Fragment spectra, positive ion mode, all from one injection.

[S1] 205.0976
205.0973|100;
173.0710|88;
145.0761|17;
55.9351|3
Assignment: Tentative composition C11H13N2O2+. Estimated probability 0.84. Eluted at 4.5 min.
Peak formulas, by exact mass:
205.0973 C11H13N2O2+ precursor
173.0710 C10H9N2O+ (loss of CH4O)
145.0761 C9H9N2+ (loss of C2H4O2)

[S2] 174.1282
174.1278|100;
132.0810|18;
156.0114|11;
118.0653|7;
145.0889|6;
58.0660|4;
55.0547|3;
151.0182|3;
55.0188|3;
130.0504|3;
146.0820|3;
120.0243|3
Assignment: Ion C12H16N+, likely [M+H]+ of C12H15N; structure open. Estimated probability 0.97. Eluted at 4.6 min.
Peak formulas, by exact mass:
174.1278 C12H16N+ precursor
145.0889 C10H11N+•
132.0810 C9H10N+ (loss of C3H6)
118.0653 C8H8N+ (loss of C4H8)
58.0660 C3H8N+
55.0547 C4H7+
Ranked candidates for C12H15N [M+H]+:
2,2,4-Trimethyl-1,2-dihydroquinoline, CC1=CC(C)(C)Nc2ccccc21, p=0.48
CC1Cc2cccc3c2N1C(C)C3, p=0.03
not listed, p=0.49

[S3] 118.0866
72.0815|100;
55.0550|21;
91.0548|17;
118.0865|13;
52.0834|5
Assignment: The ion is C5H12NO2+. Likely class: Carboxylic acids and derivatives. Estimated probability 1.00. Eluted at 4.6 min.
Peak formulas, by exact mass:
118.0865 C5H12NO2+ precursor
72.0815 C4H10N+ (loss of CH2O2)
55.0550 C4H7+ (loss of CH5NO2)

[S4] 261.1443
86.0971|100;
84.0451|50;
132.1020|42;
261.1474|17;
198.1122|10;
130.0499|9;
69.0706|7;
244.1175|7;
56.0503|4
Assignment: Level 2: gamma-Glutamylleucine | C11H20N2O5 | [M+H]+ | CC(C)CC(N=C(O)CCC(N)C(=O)O)C(=O)O Stereochemistry is not determined. Compound class: Carboxylic acids and derivatives. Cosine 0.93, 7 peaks. Eluted at 4.6 min.
Peak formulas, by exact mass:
261.1474 C11H21N2O5+ precursor
132.1020 C6H14NO2+
130.0499 C5H8NO3+
86.0971 C5H12N+
84.0451 C4H6NO+
56.0503 C3H6N+

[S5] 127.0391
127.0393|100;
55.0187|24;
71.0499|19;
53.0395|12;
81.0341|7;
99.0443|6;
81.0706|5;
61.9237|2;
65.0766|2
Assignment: The ion is C6H7O3+. Likely class: Pyrans. Estimated probability 1.00. Eluted at 4.6 min.
Peak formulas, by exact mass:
127.0393 C6H7O3+ precursor
99.0443 C5H7O2+ (loss of CO)
81.0341 C5H5O+ (loss of CH2O2)
71.0499 C4H7O+ (loss of C2O2)
55.0187 C3H3O+ (loss of C3H4O2)
53.0395 C4H5+ (loss of C2H2O3)

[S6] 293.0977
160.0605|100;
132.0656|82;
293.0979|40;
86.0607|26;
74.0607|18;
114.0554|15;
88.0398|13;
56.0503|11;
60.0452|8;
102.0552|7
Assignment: Putatively EDTA (C10H16N2O8, [M+H]+): O=C(O)CN(CCN(CC(=O)O)CC(=O)O)CC(=O)O. (Organic acids and derivatives > Carboxylic acids and derivatives). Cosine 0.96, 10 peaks. Eluted at 4.6 min.
Peak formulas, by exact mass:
293.0979 C10H17N2O8+ precursor
160.0605 C6H10NO4+ from *CCN(CC(=O)O)CC(=O)O
132.0656 C5H10NO3+
114.0554 C5H8NO2+
102.0552 C4H8NO2+
88.0398 C3H6NO2+
86.0607 C4H8NO+
74.0607 C3H8NO+
60.0452 C2H6NO+
56.0503 C3H6N+

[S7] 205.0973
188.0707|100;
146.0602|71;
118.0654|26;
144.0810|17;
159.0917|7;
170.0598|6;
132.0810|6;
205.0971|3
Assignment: Putatively Tryptophan (C11H12N2O2, [M+H]+): NC(Cc1c[nH]c2ccccc12)C(=O)O Ambiguous: O=C(O)CNCc1c[nH]c2ccccc12 fits too. Class: Indoles and derivatives. Eluted at 4.6 min.
Peak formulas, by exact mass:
205.0971 C11H13N2O2+ precursor
188.0707 C11H10NO2+ (loss of NH3)
170.0598 C11H8NO+ (loss of H2O + NH3)
159.0917 C10H11N2+ (loss of CH2O2)
146.0602 C9H8NO+ (loss of C2H5NO)
144.0810 C10H10N+ (loss of CH3NO2)
132.0810 C9H10N+ (loss of C2H3NO2)
118.0654 C8H8N+ (loss of C3H5NO2)

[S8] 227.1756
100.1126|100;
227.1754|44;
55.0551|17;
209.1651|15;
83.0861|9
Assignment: The ion is C12H23N2O2+. Estimated probability 1.00. Eluted at 4.7 min.
Peak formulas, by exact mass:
227.1754 C12H23N2O2+ precursor
209.1651 C12H21N2O+ (loss of H2O)
100.1126 C6H14N+
83.0861 C6H11+
55.0551 C4H7+

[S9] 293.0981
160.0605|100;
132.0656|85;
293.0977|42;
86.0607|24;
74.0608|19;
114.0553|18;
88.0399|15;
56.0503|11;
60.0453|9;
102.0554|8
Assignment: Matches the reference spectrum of EDTA. Formula C10H16N2O8, ion [M+H]+, structure O=C(O)CN(CCN(CC(=O)O)CC(=O)O)CC(=O)O. Class: Organic acids and derivatives / Carboxylic acids and derivatives. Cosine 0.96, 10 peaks. Eluted at 4.7 min.
Peak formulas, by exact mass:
293.0977 C10H17N2O8+ precursor
160.0605 C6H10NO4+ from *CCN(CC(=O)O)CC(=O)O
132.0656 C5H10NO3+
114.0553 C5H8NO2+
102.0554 C4H8NO2+
88.0399 C3H6NO2+
86.0607 C4H8NO+
74.0608 C3H8NO+
60.0453 C2H6NO+
56.0503 C3H6N+

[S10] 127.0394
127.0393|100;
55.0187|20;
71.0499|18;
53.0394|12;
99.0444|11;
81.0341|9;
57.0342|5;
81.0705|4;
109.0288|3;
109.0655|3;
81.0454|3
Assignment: The ion is C6H7O3+. Likely class: Pyrans. Estimated probability 1.00. Eluted at 4.7 min.
Peak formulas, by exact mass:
127.0393 C6H7O3+ precursor
109.0288 C6H5O2+ (loss of H2O)
99.0444 C5H7O2+ (loss of CO)
81.0341 C5H5O+ (loss of CH2O2)
71.0499 C4H7O+ (loss of C2O2)
57.0342 C3H5O+ (loss of C3H2O2)
55.0187 C3H3O+ (loss of C3H4O2)
53.0394 C4H5+ (loss of C2H2O3)

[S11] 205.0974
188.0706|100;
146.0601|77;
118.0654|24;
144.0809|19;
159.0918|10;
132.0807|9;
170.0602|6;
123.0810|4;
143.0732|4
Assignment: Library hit: Tryptophan; C11H12N2O2; [M+H]+; NC(Cc1c[nH]c2ccccc12)C(=O)O. The isomer O=C(O)CNCc1c[nH]c2ccccc12 fits about as well. Belongs to Organoheterocyclic compounds > Indoles and derivatives. Eluted at 4.7 min.
Peak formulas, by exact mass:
188.0706 C11H10NO2+ (loss of NH3)
170.0602 C11H8NO+ (loss of H2O + NH3)
159.0918 C10H11N2+ (loss of CH2O2)
146.0601 C9H8NO+ (loss of C2H5NO)
144.0809 C10H10N+ (loss of CH3NO2)
132.0807 C9H10N+ (loss of C2H3NO2)
118.0654 C8H8N+ (loss of C3H5NO2)

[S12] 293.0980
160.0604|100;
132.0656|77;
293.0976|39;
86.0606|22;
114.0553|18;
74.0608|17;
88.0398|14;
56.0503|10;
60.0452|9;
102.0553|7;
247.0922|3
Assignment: Putatively EDTA (C10H16N2O8, [M+H]+): O=C(O)CN(CCN(CC(=O)O)CC(=O)O)CC(=O)O. Compound class: Organic acids and derivatives > Carboxylic acids and derivatives. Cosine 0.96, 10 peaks. Eluted at 4.8 min.
Peak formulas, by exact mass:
293.0976 C10H17N2O8+ precursor
247.0922 C9H15N2O6+ (loss of CH2O2)
160.0604 C6H10NO4+ from *CCN(CC(=O)O)CC(=O)O
132.0656 C5H10NO3+
114.0553 C5H8NO2+
102.0553 C4H8NO2+
88.0398 C3H6NO2+
86.0606 C4H8NO+
74.0608 C3H8NO+
60.0452 C2H6NO+
56.0503 C3H6N+

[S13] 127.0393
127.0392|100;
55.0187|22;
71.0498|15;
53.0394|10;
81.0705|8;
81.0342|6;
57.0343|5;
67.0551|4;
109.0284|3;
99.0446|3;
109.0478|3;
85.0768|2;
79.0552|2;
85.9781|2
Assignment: The ion is C6H7O3+. Likely class: Pyrans. Estimated probability 1.00. Eluted at 4.8 min.
Peak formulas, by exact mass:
127.0392 C6H7O3+ precursor
109.0284 C6H5O2+ (loss of H2O)
99.0446 C5H7O2+ (loss of CO)
81.0342 C5H5O+ (loss of CH2O2)
71.0498 C4H7O+ (loss of C2O2)
57.0343 C3H5O+ (loss of C3H2O2)
55.0187 C3H3O+ (loss of C3H4O2)
53.0394 C4H5+ (loss of C2H2O3)

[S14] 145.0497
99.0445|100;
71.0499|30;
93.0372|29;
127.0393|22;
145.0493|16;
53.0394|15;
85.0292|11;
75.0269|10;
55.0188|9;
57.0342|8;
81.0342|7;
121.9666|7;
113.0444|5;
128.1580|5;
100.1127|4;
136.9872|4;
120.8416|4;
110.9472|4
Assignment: The ion is C6H9O4+. Estimated probability 1.00. Eluted at 4.9 min.
Peak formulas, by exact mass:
145.0493 C6H9O4+ precursor
127.0393 C6H7O3+ (loss of H2O)
99.0445 C5H7O2+ (loss of CH2O2)
85.0292 C4H5O2+ (loss of C2H4O2)
81.0342 C5H5O+ (loss of CH2O2 + H2O)
71.0499 C4H7O+ (loss of C2H2O3)
57.0342 C3H5O+ (loss of C3H4O3)
55.0188 C3H3O+ (loss of C3H6O3)
53.0394 C4H5+ (loss of C2H4O4)

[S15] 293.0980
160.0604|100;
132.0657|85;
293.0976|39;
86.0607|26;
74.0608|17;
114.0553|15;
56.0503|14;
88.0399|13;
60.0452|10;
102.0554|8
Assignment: EDTA, C10H16N2O8, [M+H]+, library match (level 2). SMILES C(C(=O)O)N(CCN(CC(=O)O)CC(=O)O)CC(=O)O. Compound class: Organic acids and derivatives > Carboxylic acids and derivatives. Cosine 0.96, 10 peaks. Eluted at 4.9 min.
Peak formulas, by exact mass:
293.0976 C10H17N2O8+ precursor
160.0604 C6H10NO4+ from *CCN(CC(=O)O)CC(=O)O
132.0657 C5H10NO3+
114.0553 C5H8NO2+
102.0554 C4H8NO2+
88.0399 C3H6NO2+
86.0607 C4H8NO+
74.0608 C3H8NO+
60.0452 C2H6NO+
56.0503 C3H6N+

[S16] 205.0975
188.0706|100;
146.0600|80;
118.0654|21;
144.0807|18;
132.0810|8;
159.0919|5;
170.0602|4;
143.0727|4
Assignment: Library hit: Tryptophan; C11H12N2O2; [M+H]+; C(=O)(O)C(N)Cc1c[nH]c2ccccc12. The isomer O=C(O)CNCc1c[nH]c2ccccc12 fits about as well. Belongs to Indoles and derivatives. Eluted at 4.9 min.
Peak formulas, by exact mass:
188.0706 C11H10NO2+ (loss of NH3)
170.0602 C11H8NO+ (loss of H2O + NH3)
159.0919 C10H11N2+ (loss of CH2O2)
146.0600 C9H8NO+ (loss of C2H5NO)
144.0807 C10H10N+ (loss of CH3NO2)
132.0810 C9H10N+ (loss of C2H3NO2)
118.0654 C8H8N+ (loss of C3H5NO2)

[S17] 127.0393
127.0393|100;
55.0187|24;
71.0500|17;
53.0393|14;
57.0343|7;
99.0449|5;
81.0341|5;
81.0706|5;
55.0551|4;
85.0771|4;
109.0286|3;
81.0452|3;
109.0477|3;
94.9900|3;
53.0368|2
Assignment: The ion is C6H7O3+. Estimated probability 1.00. Eluted at 4.9 min.
Peak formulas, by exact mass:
127.0393 C6H7O3+ precursor
109.0286 C6H5O2+ (loss of H2O)
99.0449 C5H7O2+ (loss of CO)
81.0341 C5H5O+ (loss of CH2O2)
71.0500 C4H7O+ (loss of C2O2)
57.0343 C3H5O+ (loss of C3H2O2)
55.0551 C4H7+ (loss of C2O3)
55.0187 C3H3O+ (loss of C3H4O2)
53.0393 C4H5+ (loss of C2H2O3)

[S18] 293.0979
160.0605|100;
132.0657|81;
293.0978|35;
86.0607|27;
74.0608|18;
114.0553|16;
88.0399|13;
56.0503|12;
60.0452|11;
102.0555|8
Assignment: [M+H]+, C10H16N2O8, O=C(O)CN(CCN(CC(=O)O)CC(=O)O)CC(=O)O, EDTA [level 2]. (Carboxylic acids and derivatives). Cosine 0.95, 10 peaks. Eluted at 5.0 min.
Peak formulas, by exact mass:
293.0978 C10H17N2O8+ precursor
160.0605 C6H10NO4+ from *CCN(CC(=O)O)CC(=O)O
132.0657 C5H10NO3+
114.0553 C5H8NO2+
102.0555 C4H8NO2+
88.0399 C3H6NO2+
86.0607 C4H8NO+
74.0608 C3H8NO+
60.0452 C2H6NO+
56.0503 C3H6N+

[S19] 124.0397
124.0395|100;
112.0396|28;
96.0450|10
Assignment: The ion is C6H6NO2+. Estimated probability 0.98. Eluted at 5.0 min.
Peak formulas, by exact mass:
124.0395 C6H6NO2+ precursor
96.0450 C5H6NO+ (loss of CO)
Ranked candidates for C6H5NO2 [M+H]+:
5-hydroxypyridine-2-carbaldehyde, O=Cc1ccc(O)cn1, p=0.07
3-hydroxypyridine-2-carbaldehyde, O=Cc1ncccc1O, p=0.04
4-oxo-1H-pyridine-2-carbaldehyde, O=Cc1cc(=O)cc[nH]1, p=0.04
[1,3]dioxolo[4,5-b]pyridine, c1cnc2c(c1)OCO2, p=0.04
not listed, p=0.81

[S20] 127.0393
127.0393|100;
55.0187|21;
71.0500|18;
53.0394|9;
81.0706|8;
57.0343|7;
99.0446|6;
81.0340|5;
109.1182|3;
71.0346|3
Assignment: The ion is C6H7O3+. Likely class: Pyrans. Estimated probability 1.00. Eluted at 5.0 min.
Peak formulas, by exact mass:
127.0393 C6H7O3+ precursor
99.0446 C5H7O2+ (loss of CO)
81.0340 C5H5O+ (loss of CH2O2)
71.0500 C4H7O+ (loss of C2O2)
57.0343 C3H5O+ (loss of C3H2O2)
55.0187 C3H3O+ (loss of C3H4O2)
53.0394 C4H5+ (loss of C2H2O3)

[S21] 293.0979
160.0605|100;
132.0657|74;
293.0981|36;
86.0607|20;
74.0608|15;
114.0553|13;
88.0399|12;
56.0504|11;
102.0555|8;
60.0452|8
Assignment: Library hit: EDTA; C10H16N2O8; [M+H]+; C(CN(CC(=O)O)CC(=O)O)N(CC(=O)O)CC(=O)O. Belongs to Organic acids and derivatives / Carboxylic acids and derivatives. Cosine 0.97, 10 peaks. Eluted at 5.1 min.
Peak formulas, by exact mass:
293.0981 C10H17N2O8+ precursor
160.0605 C6H10NO4+ from *CCN(CC(=O)O)CC(=O)O
132.0657 C5H10NO3+
114.0553 C5H8NO2+
102.0555 C4H8NO2+
88.0399 C3H6NO2+
86.0607 C4H8NO+
74.0608 C3H8NO+
60.0452 C2H6NO+
56.0504 C3H6N+

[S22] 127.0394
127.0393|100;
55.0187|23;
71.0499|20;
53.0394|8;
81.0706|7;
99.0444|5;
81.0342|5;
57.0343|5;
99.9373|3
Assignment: The ion is C6H7O3+. Likely class: Pyrans. Estimated probability 1.00. Eluted at 5.1 min.
Peak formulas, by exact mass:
127.0393 C6H7O3+ precursor
99.0444 C5H7O2+ (loss of CO)
81.0342 C5H5O+ (loss of CH2O2)
71.0499 C4H7O+ (loss of C2O2)
57.0343 C3H5O+ (loss of C3H2O2)
55.0187 C3H3O+ (loss of C3H4O2)
53.0394 C4H5+ (loss of C2H2O3)

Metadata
Species: Mus musculus
Acquired on: Q Exactive
Preparation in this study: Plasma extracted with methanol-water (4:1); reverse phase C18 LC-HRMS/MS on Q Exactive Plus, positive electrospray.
This injection: method: C18 positive, Q Exactive Plus; extract: methanol-water (4:1); strain: C57Bl/6j; treatment: control diet; health: healthy; material: blood plasma
Dataset: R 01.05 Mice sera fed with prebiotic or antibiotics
